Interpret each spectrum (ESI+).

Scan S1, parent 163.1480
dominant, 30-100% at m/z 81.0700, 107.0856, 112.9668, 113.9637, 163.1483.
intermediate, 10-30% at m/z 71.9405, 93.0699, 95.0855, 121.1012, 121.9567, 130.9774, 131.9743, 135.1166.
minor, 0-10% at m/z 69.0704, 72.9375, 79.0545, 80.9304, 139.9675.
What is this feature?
The ion is C12H19+. RT 5.6 min.
Peak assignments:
- 69.0704 = C5H9+ (loss of C7H10)
- 79.0545 = C6H7+ (loss of C6H12)
- 81.0700 = C6H9+ (loss of C6H10)
- 93.0699 = C7H9+ (loss of C5H10)
- 95.0855 = C7H11+ (loss of C5H8)
- 107.0856 = C8H11+ (loss of C4H8)
- 121.1012 = C9H13+ (loss of C3H6)
- 135.1166 = C10H15+ (loss of C2H4)
- 163.1483 = C12H19+ (precursor)

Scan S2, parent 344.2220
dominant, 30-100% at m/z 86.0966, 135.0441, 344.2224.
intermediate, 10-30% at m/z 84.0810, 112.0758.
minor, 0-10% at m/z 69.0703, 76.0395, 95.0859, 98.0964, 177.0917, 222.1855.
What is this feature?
C21H29NO3, seen as [M+H]+. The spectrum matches Piperolein B, O=C(CCCCCCC=Cc1ccc2c(c1)OCO2)N1CCCCC1 (MSI level 2). (Benzodioxoles). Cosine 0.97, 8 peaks. RT 5.6 min.
Peak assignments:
- 69.0703 = C5H9+
- 84.0810 = C5H10N+ tetrahydropyridinium (piperidine type)
- 86.0966 = C5H12N+
- 98.0964 = C6H12N+
- 112.0758 = C6H10NO+
- 135.0441 = C8H7O2+
- 222.1855 = C14H24NO+
- 344.2224 = C21H30NO3+ (precursor)

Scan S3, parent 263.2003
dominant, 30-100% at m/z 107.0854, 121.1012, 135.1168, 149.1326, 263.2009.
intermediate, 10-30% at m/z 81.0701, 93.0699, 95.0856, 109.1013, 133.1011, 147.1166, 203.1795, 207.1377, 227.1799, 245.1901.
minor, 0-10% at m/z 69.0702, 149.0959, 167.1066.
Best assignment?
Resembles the [M+H-H2O]+ spectrum of 4-hydroxy-6-[2-(2-methyl-1,2,4a,5,6,7,8,8a-octahydronaphthalen-1-yl)ethyl]oxan-2-one (CC1C=CC2CCCCC2C1CCC1CC(O)CC(=O)O1, m/z 275.2006); the precursor differs by -C. That gives C17H27O2+. The scaffold is a hypothesis. RT 5.6 min.
Peak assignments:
- 69.0702 = C5H9+
- 81.0701 = C6H9+
- 93.0699 = C7H9+
- 95.0856 = C7H11+
- 107.0854 = C8H11+
- 109.1013 = C8H13+
- 121.1012 = C9H13+
- 133.1011 = C10H13+
- 135.1168 = C10H15+
- 147.1166 = C11H15+
- 149.0959 = C10H13O+
- 149.1326 = C11H17+
- 167.1066 = C10H15O2+ (loss of C7H12)
- 203.1795 = C15H23+ (loss of C2H4O2)
- 207.1377 = C13H19O2+ (loss of C4H8)
- 227.1799 = C17H23+ (loss of 2 H2O)
- 245.1901 = C17H25O+ (loss of H2O)
- 263.2009 = C17H27O2+ (precursor)

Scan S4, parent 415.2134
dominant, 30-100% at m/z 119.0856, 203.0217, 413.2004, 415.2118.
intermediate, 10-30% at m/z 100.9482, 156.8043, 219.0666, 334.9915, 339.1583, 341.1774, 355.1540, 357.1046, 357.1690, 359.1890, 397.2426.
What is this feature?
No confident match or formula. RT 5.6 min.

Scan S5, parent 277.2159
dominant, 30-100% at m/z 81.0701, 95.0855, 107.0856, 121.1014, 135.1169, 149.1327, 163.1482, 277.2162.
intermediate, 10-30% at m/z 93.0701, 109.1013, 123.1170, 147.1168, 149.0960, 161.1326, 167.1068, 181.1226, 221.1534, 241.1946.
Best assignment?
The ion is C18H29O2+. RT 5.6 min.
Peak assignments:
- 81.0701 = C6H9+
- 93.0701 = C7H9+
- 95.0855 = C7H11+
- 107.0856 = C8H11+
- 109.1013 = C8H13+
- 121.1014 = C9H13+
- 123.1170 = C9H15+
- 135.1169 = C10H15+
- 147.1168 = C11H15+
- 149.0960 = C10H13O+
- 149.1327 = C11H17+
- 161.1326 = C12H17+
- 163.1482 = C12H19+
- 167.1068 = C10H15O2+
- 181.1226 = C11H17O2+ (loss of C7H12)
- 221.1534 = C14H21O2+ (loss of C4H8)
- 241.1946 = C18H25+ (loss of 2 H2O)
- 277.2162 = C18H29O2+ (precursor)

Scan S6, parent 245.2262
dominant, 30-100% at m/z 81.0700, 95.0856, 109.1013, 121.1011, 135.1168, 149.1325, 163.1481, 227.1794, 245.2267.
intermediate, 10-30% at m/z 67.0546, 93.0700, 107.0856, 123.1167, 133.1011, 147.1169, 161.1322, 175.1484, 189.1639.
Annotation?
The ion is C18H29+. RT 5.7 min.
Peak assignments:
- 67.0546 = C5H7+
- 81.0700 = C6H9+
- 93.0700 = C7H9+
- 95.0856 = C7H11+
- 107.0856 = C8H11+
- 109.1013 = C8H13+
- 121.1011 = C9H13+
- 123.1167 = C9H15+
- 133.1011 = C10H13+
- 135.1168 = C10H15+
- 147.1169 = C11H15+ (loss of C7H14)
- 149.1325 = C11H17+ (loss of C7H12)
- 161.1322 = C12H17+ (loss of C6H12)
- 163.1481 = C12H19+ (loss of C6H10)
- 175.1484 = C13H19+ (loss of C5H10)
- 189.1639 = C14H21+ (loss of C4H8)
- 245.2267 = C18H29+ (precursor)

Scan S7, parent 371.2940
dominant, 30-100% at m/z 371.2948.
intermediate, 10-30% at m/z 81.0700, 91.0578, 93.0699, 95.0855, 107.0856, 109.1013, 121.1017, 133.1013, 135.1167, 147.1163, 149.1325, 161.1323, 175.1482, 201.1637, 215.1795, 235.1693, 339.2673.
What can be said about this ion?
The ion is C25H39O2+. Likely class: Steroids and steroid derivatives. RT 5.7 min.
Peak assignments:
- 81.0700 = C6H9+
- 93.0699 = C7H9+
- 95.0855 = C7H11+
- 107.0856 = C8H11+
- 109.1013 = C8H13+
- 121.1017 = C9H13+
- 133.1013 = C10H13+
- 135.1167 = C10H15+
- 147.1163 = C11H15+
- 149.1325 = C11H17+
- 161.1323 = C12H17+
- 175.1482 = C13H19+
- 201.1637 = C15H21+
- 215.1795 = C16H23+
- 235.1693 = C15H23O2+
- 339.2673 = C24H35O+ (loss of CH4O)
- 371.2948 = C25H39O2+ (precursor)

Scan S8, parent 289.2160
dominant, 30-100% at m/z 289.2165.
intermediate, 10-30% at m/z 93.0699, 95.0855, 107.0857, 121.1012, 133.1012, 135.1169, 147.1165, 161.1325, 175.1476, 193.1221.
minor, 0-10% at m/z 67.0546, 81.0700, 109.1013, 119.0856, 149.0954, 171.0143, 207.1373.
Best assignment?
The ion is C19H29O2+. RT 5.7 min.
Peak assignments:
- 67.0546 = C5H7+
- 81.0700 = C6H9+
- 93.0699 = C7H9+
- 95.0855 = C7H11+
- 107.0857 = C8H11+
- 109.1013 = C8H13+
- 119.0856 = C9H11+
- 121.1012 = C9H13+
- 133.1012 = C10H13+
- 135.1169 = C10H15+
- 147.1165 = C11H15+
- 149.0954 = C10H13O+
- 161.1325 = C12H17+
- 175.1476 = C13H19+
- 193.1221 = C12H17O2+ (loss of C7H12)
- 207.1373 = C13H19O2+ (loss of C6H10)
- 289.2165 = C19H29O2+ (precursor)

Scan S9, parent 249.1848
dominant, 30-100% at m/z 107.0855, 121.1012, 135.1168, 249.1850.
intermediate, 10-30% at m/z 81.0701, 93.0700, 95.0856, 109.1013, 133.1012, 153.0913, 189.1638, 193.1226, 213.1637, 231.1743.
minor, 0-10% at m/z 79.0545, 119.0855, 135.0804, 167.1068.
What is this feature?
The ion is C16H25O2+. RT 5.7 min.
Peak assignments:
- 79.0545 = C6H7+
- 81.0701 = C6H9+
- 93.0700 = C7H9+
- 95.0856 = C7H11+
- 107.0855 = C8H11+
- 109.1013 = C8H13+
- 119.0855 = C9H11+
- 121.1012 = C9H13+
- 133.1012 = C10H13+
- 135.0804 = C9H11O+
- 135.1168 = C10H15+
- 153.0913 = C9H13O2+ (loss of C7H12)
- 167.1068 = C10H15O2+ (loss of C6H10)
- 189.1638 = C14H21+ (loss of C2H4O2)
- 193.1226 = C12H17O2+ (loss of C4H8)
- 213.1637 = C16H21+ (loss of 2 H2O)
- 231.1743 = C16H23O+ (loss of H2O)
- 249.1850 = C16H25O2+ (precursor)

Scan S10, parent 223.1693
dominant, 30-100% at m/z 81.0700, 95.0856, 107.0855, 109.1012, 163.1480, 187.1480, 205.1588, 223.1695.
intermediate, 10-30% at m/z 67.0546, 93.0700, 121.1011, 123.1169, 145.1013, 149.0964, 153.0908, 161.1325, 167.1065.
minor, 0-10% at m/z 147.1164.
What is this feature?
The ion is C14H23O2+. RT 5.7 min.
Peak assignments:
- 67.0546 = C5H7+
- 81.0700 = C6H9+
- 93.0700 = C7H9+
- 95.0856 = C7H11+
- 107.0855 = C8H11+
- 109.1012 = C8H13+
- 121.1011 = C9H13+
- 123.1169 = C9H15+
- 145.1013 = C11H13+ (loss of C3H10O2)
- 147.1164 = C11H15+ (loss of C3H8O2)
- 149.0964 = C10H13O+ (loss of C4H10O)
- 153.0908 = C9H13O2+ (loss of C5H10)
- 161.1325 = C12H17+ (loss of C2H6O2)
- 163.1480 = C12H19+ (loss of C2H4O2)
- 167.1065 = C10H15O2+ (loss of C4H8)
- 187.1480 = C14H19+ (loss of 2 H2O)
- 205.1588 = C14H21O+ (loss of H2O)
- 223.1695 = C14H23O2+ (precursor)

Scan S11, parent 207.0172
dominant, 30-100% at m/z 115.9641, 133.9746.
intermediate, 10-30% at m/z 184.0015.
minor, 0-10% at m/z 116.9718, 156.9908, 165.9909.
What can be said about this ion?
Not annotated. RT 5.7 min.

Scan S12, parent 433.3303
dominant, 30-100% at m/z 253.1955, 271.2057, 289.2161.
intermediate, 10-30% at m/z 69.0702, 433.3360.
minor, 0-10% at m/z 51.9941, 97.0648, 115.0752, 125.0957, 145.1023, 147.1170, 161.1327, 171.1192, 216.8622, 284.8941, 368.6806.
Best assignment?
C27H45O4+; most likely C27H44O4 as [M+H]+. No structure assigned. Likely class: Prenol lipids. RT 5.7 min.
Peak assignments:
- 69.0702 = C5H9+
- 97.0648 = C6H9O+
- 115.0752 = C6H11O2+
- 125.0957 = C8H13O+
- 147.1170 = C11H15+
- 161.1327 = C12H17+
- 271.2057 = C19H27O+
- 289.2161 = C19H29O2+
- 433.3360 = C27H45O4+ (precursor)
Structure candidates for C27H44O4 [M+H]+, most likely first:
- Gitogenin, CC1CCC2(OC1)OC1CC3C4CCC5CC(O)C(O)CC5(C)C4CCC3(C)C1C2C, p=30%
- CC1CCC2(OC1)OC1CC3C4CCC5C(O)C(O)CCC5(C)C4CCC3(C)C1C2C, p=13%
- 5beta-spirostan-1beta,3alpha-diol, CC1CCC2(OC1)OC1CC3C4CCC5CC(O)CC(O)C5(C)C4CCC3(C)C1C2C, p=8%
- Chlorogenin, CC1CCC2(OC1)OC1CC3C4CC(O)C5CC(O)CCC5(C)C4CCC3(C)C1C2C, p=5%
- CC1CCC2(OC1)OC1CC3C4CCC5CCC(O)C(O)C5(C)C4CCC3(C)C1C2C, p=4%
- other, p=40%

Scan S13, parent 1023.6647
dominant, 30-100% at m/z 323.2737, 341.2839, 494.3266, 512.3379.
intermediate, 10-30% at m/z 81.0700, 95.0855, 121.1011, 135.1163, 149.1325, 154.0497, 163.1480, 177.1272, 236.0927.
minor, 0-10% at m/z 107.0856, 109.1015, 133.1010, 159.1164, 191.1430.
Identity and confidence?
The ion is C62H91N2O10+. Likely class: Steroids and steroid derivatives. RT 5.7 min.
Peak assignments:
- 81.0700 = C6H9+
- 95.0855 = C7H11+
- 107.0856 = C8H11+
- 109.1015 = C8H13+
- 121.1011 = C9H13+
- 133.1010 = C10H13+
- 135.1163 = C10H15+
- 149.1325 = C11H17+
- 154.0497 = C7H8NO3+
- 159.1164 = C12H15+
- 163.1480 = C12H19+
- 177.1272 = C12H17O+
- 191.1430 = C13H19O+
- 236.0927 = C12H14NO4+
- 323.2737 = C24H35+
- 341.2839 = C24H37O+
- 494.3266 = C31H44NO4+
- 512.3379 = C31H46NO5+

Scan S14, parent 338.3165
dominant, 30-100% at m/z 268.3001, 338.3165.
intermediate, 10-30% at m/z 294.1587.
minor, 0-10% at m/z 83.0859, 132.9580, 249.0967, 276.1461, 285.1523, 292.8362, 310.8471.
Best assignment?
No confident match or formula. RT 5.8 min.

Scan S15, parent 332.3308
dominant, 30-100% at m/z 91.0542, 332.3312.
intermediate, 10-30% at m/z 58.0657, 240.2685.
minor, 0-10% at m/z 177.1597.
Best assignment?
The ion is C23H42N+. Likely class: Benzene and substituted derivatives. RT 5.8 min.
Peak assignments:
- 58.0657 = C3H8N+
- 91.0542 = C7H7+
- 240.2685 = C16H34N+ (loss of C7H8)
- 332.3312 = C23H42N+ (precursor)

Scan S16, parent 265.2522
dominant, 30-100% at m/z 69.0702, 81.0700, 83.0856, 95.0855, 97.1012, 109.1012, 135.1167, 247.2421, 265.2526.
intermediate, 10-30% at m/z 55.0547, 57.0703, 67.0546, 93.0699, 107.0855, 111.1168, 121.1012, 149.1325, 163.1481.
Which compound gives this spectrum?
The ion is C18H33O+. Likely class: Fatty Acyls. RT 5.8 min.
Peak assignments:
- 55.0547 = C4H7+
- 57.0703 = C4H9+
- 67.0546 = C5H7+
- 69.0702 = C5H9+
- 81.0700 = C6H9+
- 83.0856 = C6H11+
- 93.0699 = C7H9+
- 95.0855 = C7H11+
- 97.1012 = C7H13+
- 107.0855 = C8H11+
- 109.1012 = C8H13+
- 111.1168 = C8H15+
- 121.1012 = C9H13+
- 135.1167 = C10H15+
- 149.1325 = C11H17+
- 163.1481 = C12H19+
- 247.2421 = C18H31+ (loss of H2O)
- 265.2526 = C18H33O+ (precursor)

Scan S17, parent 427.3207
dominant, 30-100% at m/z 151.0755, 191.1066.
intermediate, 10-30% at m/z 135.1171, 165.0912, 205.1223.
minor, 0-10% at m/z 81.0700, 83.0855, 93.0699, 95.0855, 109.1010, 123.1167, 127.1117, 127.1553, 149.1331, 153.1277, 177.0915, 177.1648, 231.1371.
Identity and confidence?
The ion is C28H43O3+. Likely class: Prenol lipids. RT 5.8 min.
Peak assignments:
- 81.0700 = C6H9+
- 95.0855 = C7H11+
- 109.1010 = C8H13+
- 123.1167 = C9H15+
- 127.1117 = C8H15O+
- 135.1171 = C10H15+
- 149.1331 = C11H17+
- 151.0755 = C9H11O2+
- 153.1277 = C10H17O+
- 165.0912 = C10H13O2+
- 177.0915 = C11H13O2+
- 191.1066 = C12H15O2+
- 205.1223 = C13H17O2+
- 231.1371 = C15H19O2+
Structure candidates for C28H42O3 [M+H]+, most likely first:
- 13'-Hydroxy-gamma-tocotrienol, CC(=CCCC(C)=CCCC(C)=CCCC1(C)CCc2cc(O)c(C)c(C)c2O1)CO, p=23%
- CC(C)=CCCC(C)=CCCC(C)=CCCC(C)(O)CCC1=CC(=O)C(C)=C(C)C1=O, p=5%
- CC(C)=CCCC(C)=CCCC(C)=CCCC1(C)CCc2c(C)c(OO)cc(C)c2O1, p=4%
- CC(C)=CCCC(C)=CCCC(C)=CCCC1(C)CCc2cc(OO)c(C)c(C)c2O1, p=4%
- other, p=64%

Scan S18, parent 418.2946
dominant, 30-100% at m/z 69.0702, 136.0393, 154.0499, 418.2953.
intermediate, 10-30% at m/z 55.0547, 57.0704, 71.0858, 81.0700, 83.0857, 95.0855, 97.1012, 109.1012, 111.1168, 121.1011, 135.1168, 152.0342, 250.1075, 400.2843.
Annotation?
The ion is C25H40NO4+. Likely class: Benzene and substituted derivatives. RT 5.8 min.
Peak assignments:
- 55.0547 = C4H7+
- 57.0704 = C4H9+
- 69.0702 = C5H9+
- 71.0858 = C5H11+
- 81.0700 = C6H9+
- 83.0857 = C6H11+
- 95.0855 = C7H11+
- 97.1012 = C7H13+
- 109.1012 = C8H13+
- 111.1168 = C8H15+
- 121.1011 = C9H13+
- 135.1168 = C10H15+
- 136.0393 = C7H6NO2+
- 152.0342 = C7H6NO3+
- 154.0499 = C7H8NO3+
- 250.1075 = C13H16NO4+
- 400.2843 = C25H38NO3+ (loss of H2O)
- 418.2953 = C25H40NO4+ (precursor)

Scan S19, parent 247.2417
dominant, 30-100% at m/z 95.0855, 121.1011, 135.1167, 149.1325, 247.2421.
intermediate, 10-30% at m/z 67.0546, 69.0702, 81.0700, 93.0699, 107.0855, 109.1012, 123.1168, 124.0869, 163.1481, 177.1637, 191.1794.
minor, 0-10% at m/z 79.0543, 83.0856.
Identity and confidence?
The ion is C18H31+. RT 5.8 min.
Peak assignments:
- 67.0546 = C5H7+
- 69.0702 = C5H9+
- 79.0543 = C6H7+
- 81.0700 = C6H9+
- 83.0856 = C6H11+
- 93.0699 = C7H9+
- 95.0855 = C7H11+
- 107.0855 = C8H11+
- 109.1012 = C8H13+
- 121.1011 = C9H13+
- 123.1168 = C9H15+
- 135.1167 = C10H15+
- 149.1325 = C11H17+ (loss of C7H14)
- 163.1481 = C12H19+ (loss of C6H12)
- 177.1637 = C13H21+ (loss of C5H10)
- 191.1794 = C14H23+ (loss of C4H8)
- 247.2421 = C18H31+ (precursor)

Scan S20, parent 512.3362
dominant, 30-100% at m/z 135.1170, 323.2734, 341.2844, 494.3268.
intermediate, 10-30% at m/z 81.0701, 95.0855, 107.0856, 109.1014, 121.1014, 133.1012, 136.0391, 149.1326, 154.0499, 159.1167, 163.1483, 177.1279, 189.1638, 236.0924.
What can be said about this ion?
The ion is C31H46NO5+. Likely class: Steroids and steroid derivatives. RT 5.8 min.
Peak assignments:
- 81.0701 = C6H9+
- 95.0855 = C7H11+
- 107.0856 = C8H11+
- 109.1014 = C8H13+
- 121.1014 = C9H13+
- 133.1012 = C10H13+
- 135.1170 = C10H15+
- 136.0391 = C7H6NO2+
- 149.1326 = C11H17+
- 154.0499 = C7H8NO3+
- 159.1167 = C12H15+
- 163.1483 = C12H19+
- 177.1279 = C12H17O+
- 189.1638 = C14H21+
- 236.0924 = C12H14NO4+
- 323.2734 = C24H35+
- 341.2844 = C24H37O+
- 494.3268 = C31H44NO4+ (loss of H2O)

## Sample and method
Source: Homo sapiens
MS platform: Q Exactive
Sample metadata: treatment: Rox diet; clinical group: rheumatoid arthritis; material: feces; time: 14 days before diet
Dataset: Pilot Data - Human Rheumatoid arthritis
Accession: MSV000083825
